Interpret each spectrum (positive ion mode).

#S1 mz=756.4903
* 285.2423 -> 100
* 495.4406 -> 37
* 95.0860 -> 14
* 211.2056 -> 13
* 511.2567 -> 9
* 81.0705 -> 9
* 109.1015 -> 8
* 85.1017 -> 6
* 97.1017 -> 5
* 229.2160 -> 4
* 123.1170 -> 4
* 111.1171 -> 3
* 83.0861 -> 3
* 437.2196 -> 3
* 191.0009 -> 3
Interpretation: sulfoquinovosyldiacylglycerol; SQDG 14:0_14:0; C37H70O12S; [M+NH4]+. Branching and the place of the chain on the backbone are not determined. RT = 5.8 min.
Peaks:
  m/z 81.0705 C6H9+
  m/z 85.1017 C6H13+
  m/z 95.0860 C7H11+
  m/z 97.1017 C7H13+
  m/z 109.1015 C8H13+
  m/z 123.1170 C9H15+
  m/z 211.2056 C14H27O+
  m/z 229.2160 C14H29O2+
  m/z 285.2423 C17H33O3+
  m/z 495.4406 C31H59O4+
  m/z 511.2567 C23H43O10S+

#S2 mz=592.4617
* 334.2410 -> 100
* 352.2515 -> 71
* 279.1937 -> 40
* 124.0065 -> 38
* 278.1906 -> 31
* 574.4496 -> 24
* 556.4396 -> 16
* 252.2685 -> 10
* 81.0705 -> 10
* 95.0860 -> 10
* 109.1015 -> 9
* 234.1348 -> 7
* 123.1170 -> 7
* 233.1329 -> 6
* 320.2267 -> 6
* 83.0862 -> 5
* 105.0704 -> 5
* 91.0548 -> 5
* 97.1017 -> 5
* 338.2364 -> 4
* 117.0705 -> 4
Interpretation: Ion C32H66NO6S+, likely [M+H]+ of C32H65NO6S; structure open. Class: Fatty Acyls. RT = 5.9 min.
Chance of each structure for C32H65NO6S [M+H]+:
  CC(C)CCCCCCCCCCCC(O)C(CS(=O)(=O)O)NC(=O)C(O)CCCCCCCCCCC(C)C: 28%
  CCCCCCCCCCCCCCC(O)C(CS(=O)(=O)O)NC(=O)C(O)CCCCCCCCCCCCC: 4%
  other: 68%
Peaks:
  m/z 81.0705 C6H9+
  m/z 83.0862 C6H11+
  m/z 91.0548 C7H7+
  m/z 95.0860 C7H11+
  m/z 97.1017 C7H13+
  m/z 105.0704 C8H9+
  m/z 109.1015 C8H13+
  m/z 117.0705 C9H9+
  m/z 123.1170 C9H15+
  m/z 124.0065 C2H6NO3S+
  m/z 234.1348 C10H20NO5+
  m/z 252.2685 C17H34N+
  m/z 320.2267 C16H34NO3S+
  m/z 334.2410 C17H36NO3S+
  m/z 338.2364 C16H36NO4S+
  m/z 352.2515 C17H38NO4S+
  m/z 556.4396 C32H62NO4S+ (2 H2O lost)
  m/z 574.4496 C32H64NO5S+ (H2O lost)

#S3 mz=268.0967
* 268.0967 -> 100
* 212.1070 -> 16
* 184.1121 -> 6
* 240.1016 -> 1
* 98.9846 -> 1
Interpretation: The ion is C16H14NO3+. RT = 5.9 min.
Chance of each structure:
  Coumarin 343, O=C(O)c1cc2cc3c4c(c2oc1=O)CCCN4CCC3 as [M+H-H2O]+: 30%
  Cc1cc(=O)oc2c1c(=O)n1c3c(cccc23)CCC1 as [M+H]+: 4%
  other: 66%
Peaks:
  m/z 184.1121 C13H14N+ (C3O3 lost)
  m/z 212.1070 C14H14NO+ (C2O2 lost)
  m/z 240.1016 C15H14NO2+ (CO lost)
  m/z 268.0967 C16H14NO3+ (precursor)

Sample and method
Acquired on: Q Exactive
Study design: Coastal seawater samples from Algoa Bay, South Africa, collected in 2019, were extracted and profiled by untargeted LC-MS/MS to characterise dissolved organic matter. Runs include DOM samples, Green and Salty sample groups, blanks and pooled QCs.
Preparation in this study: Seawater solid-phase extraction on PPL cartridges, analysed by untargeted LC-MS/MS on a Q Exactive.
Run type: pooled QC
Data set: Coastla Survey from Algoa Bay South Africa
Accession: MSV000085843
